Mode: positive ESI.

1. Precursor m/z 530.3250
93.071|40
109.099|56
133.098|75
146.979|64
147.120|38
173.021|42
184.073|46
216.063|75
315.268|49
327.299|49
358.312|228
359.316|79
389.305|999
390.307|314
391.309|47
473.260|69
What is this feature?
The ion is C27H49NO7P+. Likely class: Glycerophospholipids. Estimated probability 1.00. It comes off at 7.2 min.
Assigned peaks: 389.305: C25H41O3+; 315.268: C22H35O+; 216.063: C5H15NO6P+; 184.073: C5H15NO4P+; 173.021: C3H10O6P+; 93.071: C7H9+

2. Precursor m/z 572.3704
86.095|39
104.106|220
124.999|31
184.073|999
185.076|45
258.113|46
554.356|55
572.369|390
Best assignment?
[M+H]+ of LPC 22:4, C30H54NO7P (rule-based lipid annotation). The chain is known only by its carbons and double bonds. It comes off at 7.3 min.
Assigned peaks: 572.369: precursor; 554.356: C30H53NO6P+; 258.113: C15H16NO3+; 184.073: C5H15NO4P+; 104.106: C5H14NO+

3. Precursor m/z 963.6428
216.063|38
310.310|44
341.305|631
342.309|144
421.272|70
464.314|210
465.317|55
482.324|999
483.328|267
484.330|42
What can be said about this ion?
The ion is C46H97N2O14P2+. Likely class: Glycerophospholipids. Estimated probability 0.95. It comes off at 7.6 min.
Assigned peaks: 310.310: C20H40NO+

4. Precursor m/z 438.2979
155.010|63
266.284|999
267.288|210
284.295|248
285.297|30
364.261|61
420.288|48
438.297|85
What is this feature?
[M+H]+ of LPE O-16:1, C21H44NO6P; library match, given at the level the spectrum supports. The chain is known only by its carbons and double bonds. (ether lysophosphatidylethanolamine). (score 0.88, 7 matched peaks). It comes off at 7.2 min.
Assigned peaks: 438.297: precursor; 364.261: C18H39NO4P+; 284.295: C18H38NO+; 266.284: C18H36N+; 155.010: C3H8O5P+

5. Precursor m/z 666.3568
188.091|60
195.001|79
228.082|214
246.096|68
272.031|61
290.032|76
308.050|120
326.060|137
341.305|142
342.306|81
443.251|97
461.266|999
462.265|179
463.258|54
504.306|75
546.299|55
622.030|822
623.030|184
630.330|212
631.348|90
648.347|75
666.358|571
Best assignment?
C29H58NNaO12P+; most likely C29H58NO12P as [M+Na]+. No structure assigned. Likely class: Glycerophospholipids. Estimated probability 0.94. It comes off at 7.4 min.
Ranked candidates for C29H58NO12P [M+Na]+: CCCCCCCCCCCCCCCCCC(=O)OCC(O)COP(=O)(O)OCCNCC1(O)OCC(O)C(O)C1O, p=43%; CCCCCCCCCCCCCCCCCC(=O)OC(CO)COP(=O)(O)OCCNCC1(O)OCC(O)C(O)C1O, p=9%; none of these, p=48%
Assigned peaks: 666.358: precursor; 648.347: C29H56NNaO11P+; 463.258: C26H40O5P+; 462.265: C20H41NNaO9+; 461.266: C23H42O7P+; 443.251: C21H41NaO6P+; 341.305: C21H41O3+; 246.096: C10H16NO6+; 228.082: C8H15NNaO5+; 188.091: C8H14NO4+

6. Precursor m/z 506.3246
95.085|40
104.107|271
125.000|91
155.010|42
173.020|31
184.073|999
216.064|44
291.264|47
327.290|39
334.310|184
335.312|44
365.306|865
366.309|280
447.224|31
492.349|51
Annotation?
The ion is C25H49NO7P+. Likely class: Glycerophospholipids. Estimated probability 0.99. It comes off at 7.3 min.
Assigned peaks: 365.306: C23H41O3+; 334.310: C22H40NO+; 216.064: C12H10NO3+; 184.073: C5H15NO4P+; 155.010: C3H8O5P+; 125.000: C2H6O4P+; 104.107: C5H14NO+

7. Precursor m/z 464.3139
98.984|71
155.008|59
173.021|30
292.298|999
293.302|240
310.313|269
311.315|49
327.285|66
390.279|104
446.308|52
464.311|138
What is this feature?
LPE O-18:2, C23H46NO6P, [M+H]+ (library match). Compound class: ether lysophosphatidylethanolamine. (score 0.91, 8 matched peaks). It comes off at 7.3 min.
Assigned peaks: 464.311: precursor; 292.298: C20H38N+; 173.021: C3H10O6P+

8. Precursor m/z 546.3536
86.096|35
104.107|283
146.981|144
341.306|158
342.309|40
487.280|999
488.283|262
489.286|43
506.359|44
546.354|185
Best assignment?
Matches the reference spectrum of LPC 18:0: C26H54NO7P, ion [M+Na]+. Class: lysophosphatidylcholine. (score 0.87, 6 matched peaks). It comes off at 7.6 min.
Assigned peaks: 487.280: C23H45NaO7P+; 341.306: C21H41O3+; 146.981: C2H5NaO4P+; 104.107: C5H14NO+; 86.096: C5H12N+

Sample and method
Source given for the study: food metagenome
Instrument: maXis
Material: food and beverage
Method: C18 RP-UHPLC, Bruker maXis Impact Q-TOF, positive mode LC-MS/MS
Extract: ethanol
Title: Global Foodomics dataset 3500
Keywords: food
